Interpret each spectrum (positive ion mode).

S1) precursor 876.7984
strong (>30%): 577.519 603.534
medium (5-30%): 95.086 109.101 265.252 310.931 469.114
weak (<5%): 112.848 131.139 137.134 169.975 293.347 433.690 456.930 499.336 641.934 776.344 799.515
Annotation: Assigned ions: 603.534 C39H71O4+, 577.519 C37H69O4+, 265.252 C18H33O+. triacylglycerol; TG 52:2; C55H102O6; [M+NH4]+. Retention time: 28.0 min.

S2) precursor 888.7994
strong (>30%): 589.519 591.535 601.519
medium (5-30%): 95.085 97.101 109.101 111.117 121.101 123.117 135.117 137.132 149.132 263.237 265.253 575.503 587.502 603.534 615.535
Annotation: Fragment formulas: 591.535 C38H71O4+, 589.519 C38H69O4+. Lipid: TG 53:3 (C56H102O6, [M+NH4]+). Retention time: 27.9 min.

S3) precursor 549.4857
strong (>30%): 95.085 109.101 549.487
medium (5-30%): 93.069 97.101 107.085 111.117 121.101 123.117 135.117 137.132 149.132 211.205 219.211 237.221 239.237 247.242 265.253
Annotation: Fragment formulas: 135.117 C10H15+, 123.117 C9H15+, 121.101 C9H13+, 109.101 C8H13+, 97.101 C7H13+, 95.085 C7H11+. The ion is C35H65O4+. Likely class: Glycerolipids. (p = 0.99). Retention time: 27.6 min.

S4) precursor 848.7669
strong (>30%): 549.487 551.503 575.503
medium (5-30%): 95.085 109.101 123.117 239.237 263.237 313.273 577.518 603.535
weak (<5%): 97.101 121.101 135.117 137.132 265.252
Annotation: Peaks explained: 575.503 C37H67O4+, 551.503 C35H67O4+, 549.487 C35H65O4+. [M+NH4]+ of TG 50:2, C53H98O6 (rule-based lipid annotation). Retention time: 27.7 min.

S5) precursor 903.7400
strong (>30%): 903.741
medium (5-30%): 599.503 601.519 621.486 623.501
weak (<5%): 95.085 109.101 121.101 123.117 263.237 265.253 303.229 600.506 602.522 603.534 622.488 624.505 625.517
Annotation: Fragment formulas: 603.534 C39H71O4+, 601.519 C39H69O4+, 599.503 C39H67O4+, 265.253 C18H33O+, 263.237 C18H31O+, 95.085 C7H11+. C57H100NaO6+; most likely C57H100O6 as [M+Na]+. No structure assigned. (p = 0.99). Retention time: 27.3 min.

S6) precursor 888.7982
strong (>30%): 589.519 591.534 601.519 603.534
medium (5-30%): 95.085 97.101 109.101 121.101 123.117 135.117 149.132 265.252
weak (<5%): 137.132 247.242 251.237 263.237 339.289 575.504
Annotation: Fragments: 603.534 C39H71O4+, 591.534 C38H71O4+, 589.519 C38H69O4+. [M+NH4]+ of TG 53:3, C56H102O6 (rule-based lipid annotation). Retention time: 27.8 min.

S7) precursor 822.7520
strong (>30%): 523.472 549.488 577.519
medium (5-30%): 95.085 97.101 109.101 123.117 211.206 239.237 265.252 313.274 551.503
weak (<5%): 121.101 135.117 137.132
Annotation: Assigned ions: 549.488 C35H65O4+, 523.472 C33H63O4+. [M+NH4]+ of TG 48:1, C51H96O6 (rule-based lipid annotation). Retention time: 27.7 min.

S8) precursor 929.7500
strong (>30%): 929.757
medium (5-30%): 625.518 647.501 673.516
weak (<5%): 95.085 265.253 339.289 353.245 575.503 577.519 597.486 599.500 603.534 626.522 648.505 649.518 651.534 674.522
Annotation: Assigned ions: 673.516 C43H70NaO4+, 651.534 C43H71O4+, 603.534 C39H71O4+. Ion formula probably C59H102NaO6+. Retention time: 27.5 min.

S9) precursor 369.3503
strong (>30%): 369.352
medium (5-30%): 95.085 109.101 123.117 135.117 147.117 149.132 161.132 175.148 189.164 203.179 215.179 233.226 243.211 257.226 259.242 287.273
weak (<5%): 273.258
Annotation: Peaks explained: 161.132 C12H17+, 147.117 C11H15+, 135.117 C10H15+. The ion is C27H45+. Likely class: Steroids and steroid derivatives. (p = 1.00). Retention time: 28.1 min.

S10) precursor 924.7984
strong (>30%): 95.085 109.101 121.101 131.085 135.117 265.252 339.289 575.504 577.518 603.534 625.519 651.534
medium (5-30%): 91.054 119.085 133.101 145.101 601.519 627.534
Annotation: Fragment formulas: 651.534 C43H71O4+, 625.519 C41H69O4+, 577.518 C37H69O4+. triacylglycerol; TG 56:6; C59H102O6; [M+NH4]+. Retention time: 27.5 min.

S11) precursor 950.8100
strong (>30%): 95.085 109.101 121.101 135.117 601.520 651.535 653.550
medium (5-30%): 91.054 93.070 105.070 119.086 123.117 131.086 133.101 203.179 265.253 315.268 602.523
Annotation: Main product ions: 653.550 C43H73O4+, 601.520 C39H69O4+. Lipid: TG 58:7 (C61H104O6, [M+NH4]+). Retention time: 27.4 min.

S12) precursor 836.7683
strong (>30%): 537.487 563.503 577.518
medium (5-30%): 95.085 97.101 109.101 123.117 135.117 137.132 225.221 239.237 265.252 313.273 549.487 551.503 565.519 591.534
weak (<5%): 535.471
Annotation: Main product ions: 563.503 C36H67O4+, 537.487 C34H65O4+. Level 3: TG 49:1 | C52H98O6 | [M+NH4]+. Retention time: 28.0 min.

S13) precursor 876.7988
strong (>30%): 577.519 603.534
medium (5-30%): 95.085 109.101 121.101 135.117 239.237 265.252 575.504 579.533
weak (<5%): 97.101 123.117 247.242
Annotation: Assigned ions: 603.534 C39H71O4+, 577.519 C37H69O4+, 575.504 C37H67O4+, 265.252 C18H33O+, 109.101 C8H13+, 95.085 C7H11+. Lipid: TG 52:2 (C55H102O6, [M+NH4]+). Retention time: 28.1 min.

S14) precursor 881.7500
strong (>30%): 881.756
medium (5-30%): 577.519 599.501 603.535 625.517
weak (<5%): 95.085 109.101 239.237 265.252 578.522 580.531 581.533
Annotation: Fragment formulas: 625.517 C39H70NaO4+, 577.519 C37H69O4+. C55H102NaO6+; most likely C55H102O6 as [M+Na]+. No structure assigned. Likely class: Glycerolipids. (p = 0.98). Retention time: 28.1 min.

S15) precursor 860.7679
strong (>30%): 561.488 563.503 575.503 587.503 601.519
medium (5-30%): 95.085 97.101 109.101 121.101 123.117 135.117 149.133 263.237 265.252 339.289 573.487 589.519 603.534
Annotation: Peaks explained: 601.519 C39H69O4+, 587.503 C38H67O4+, 575.503 C37H67O4+, 563.503 C36H67O4+, 561.488 C36H65O4+, 95.085 C7H11+. [M+NH4]+ of TG 51:3, C54H98O6 (rule-based lipid annotation). Retention time: 27.5 min.

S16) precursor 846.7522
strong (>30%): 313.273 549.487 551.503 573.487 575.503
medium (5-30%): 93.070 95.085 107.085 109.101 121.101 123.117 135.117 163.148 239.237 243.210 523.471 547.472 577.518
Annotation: Peaks explained: 573.487 C37H65O4+, 551.503 C35H67O4+, 549.487 C35H65O4+. Level 3: TG 50:3 | C53H96O6 | [M+NH4]+. Retention time: 27.4 min.

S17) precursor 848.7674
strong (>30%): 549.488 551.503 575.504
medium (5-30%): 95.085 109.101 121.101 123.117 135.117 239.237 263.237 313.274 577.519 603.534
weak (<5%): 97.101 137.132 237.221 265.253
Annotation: Fragment formulas: 577.519 C37H69O4+, 575.504 C37H67O4+, 551.503 C35H67O4+, 549.488 C35H65O4+. [M+NH4]+ of TG 50:2, C53H98O6 (rule-based lipid annotation). Retention time: 27.8 min.

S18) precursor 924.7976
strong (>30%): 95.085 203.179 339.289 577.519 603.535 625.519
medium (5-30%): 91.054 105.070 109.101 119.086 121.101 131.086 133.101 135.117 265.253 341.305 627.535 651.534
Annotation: Peaks explained: 603.535 C39H71O4+, 577.519 C37H69O4+. Lipid: TG 56:6 (C59H102O6, [M+NH4]+). Retention time: 27.6 min.

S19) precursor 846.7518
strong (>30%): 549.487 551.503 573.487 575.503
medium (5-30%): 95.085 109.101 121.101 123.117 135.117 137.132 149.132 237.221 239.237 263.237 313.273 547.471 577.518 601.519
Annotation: Main product ions: 575.503 C37H67O4+, 573.487 C37H65O4+, 551.503 C35H67O4+, 549.487 C35H65O4+, 547.471 C35H63O4+, 95.085 C7H11+. Level 3: TG 50:3 | C53H96O6 | [M+NH4]+. Retention time: 27.3 min.

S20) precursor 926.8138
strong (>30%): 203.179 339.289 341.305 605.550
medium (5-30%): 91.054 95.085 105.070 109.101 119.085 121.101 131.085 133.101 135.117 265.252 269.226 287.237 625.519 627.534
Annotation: Main product ions: 605.550 C39H73O4+, 341.305 C21H41O3+, 339.289 C21H39O3+, 203.179 C15H23+. triacylglycerol; TG 56:5; C59H104O6; [M+NH4]+. Retention time: 28.0 min.

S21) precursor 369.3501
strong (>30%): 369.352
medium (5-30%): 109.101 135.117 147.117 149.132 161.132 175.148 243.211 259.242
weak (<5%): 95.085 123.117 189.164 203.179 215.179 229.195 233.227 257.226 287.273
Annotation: Main product ions: 243.211 C18H27+, 161.132 C12H17+, 147.117 C11H15+, 135.117 C10H15+. The ion is C27H45+. Likely class: Steroids and steroid derivatives. (p = 1.00). Retention time: 27.8 min.

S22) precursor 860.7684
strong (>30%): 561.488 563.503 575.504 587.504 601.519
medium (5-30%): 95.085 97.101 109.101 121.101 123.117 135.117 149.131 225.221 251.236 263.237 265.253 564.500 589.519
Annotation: Main product ions: 563.503 C36H67O4+, 561.488 C36H65O4+. [M+NH4]+ of TG 51:3, C54H98O6 (rule-based lipid annotation). Only the total of carbons and double bonds is known. Retention time: 27.4 min.

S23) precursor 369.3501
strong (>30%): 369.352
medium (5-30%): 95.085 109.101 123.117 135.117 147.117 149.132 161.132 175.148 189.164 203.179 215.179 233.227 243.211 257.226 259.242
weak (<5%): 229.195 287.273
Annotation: Assigned ions: 161.132 C12H17+, 147.117 C11H15+. The ion is C27H45+. Likely class: Steroids and steroid derivatives. (p = 1.00). Retention time: 27.5 min.

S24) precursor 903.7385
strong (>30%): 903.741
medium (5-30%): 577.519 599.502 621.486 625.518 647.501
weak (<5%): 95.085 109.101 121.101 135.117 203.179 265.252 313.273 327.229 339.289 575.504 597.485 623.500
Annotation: Fragment formulas: 647.501 C41H68NaO4+, 623.500 C39H68NaO4+, 577.519 C37H69O4+, 339.289 C21H39O3+, 327.229 C20H32NaO2+, 313.273 C19H37O3+. C57H100NaO6+; most likely C57H100O6 as [M+Na]+. No structure assigned. (p = 0.95). Retention time: 27.5 min.

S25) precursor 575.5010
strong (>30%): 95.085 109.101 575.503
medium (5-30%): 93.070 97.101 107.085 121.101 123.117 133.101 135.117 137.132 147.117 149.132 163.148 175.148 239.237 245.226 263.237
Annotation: Fragments: 263.237 C18H31O+, 135.117 C10H15+, 123.117 C9H15+, 121.101 C9H13+, 109.101 C8H13+, 95.085 C7H11+. The ion is C37H67O4+. (p = 0.99). Retention time: 27.6 min.

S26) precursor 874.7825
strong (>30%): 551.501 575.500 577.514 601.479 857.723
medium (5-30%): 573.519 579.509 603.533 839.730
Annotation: Level 3: TG 52:3 | C55H100O6 | [M+NH4]+. Retention time: 27.9 min.

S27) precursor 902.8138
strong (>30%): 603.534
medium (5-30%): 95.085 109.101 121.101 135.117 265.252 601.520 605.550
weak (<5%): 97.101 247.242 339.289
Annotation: Lipid: TG 54:3 (C57H104O6, [M+NH4]+). Retention time: 28.1 min.

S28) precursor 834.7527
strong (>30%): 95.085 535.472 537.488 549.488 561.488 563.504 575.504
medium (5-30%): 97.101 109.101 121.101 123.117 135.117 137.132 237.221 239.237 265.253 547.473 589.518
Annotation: Assigned ions: 575.504 C37H67O4+, 563.504 C36H67O4+, 561.488 C36H65O4+, 535.472 C34H63O4+. Level 3: TG 49:2 | C52H96O6 | [M+NH4]+. Retention time: 27.4 min.

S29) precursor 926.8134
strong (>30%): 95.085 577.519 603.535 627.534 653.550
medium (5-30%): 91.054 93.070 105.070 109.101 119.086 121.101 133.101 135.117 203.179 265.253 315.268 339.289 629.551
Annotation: Main product ions: 653.550 C43H73O4+, 627.534 C41H71O4+, 577.519 C37H69O4+. Lipid: TG 56:5 (C59H104O6, [M+NH4]+). Retention time: 27.8 min.

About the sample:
Mass spectrometer: LTQ Velos ETD
Run type: pooled QC
Method: LC-MS/MS lipidomics, positive mode
Dataset: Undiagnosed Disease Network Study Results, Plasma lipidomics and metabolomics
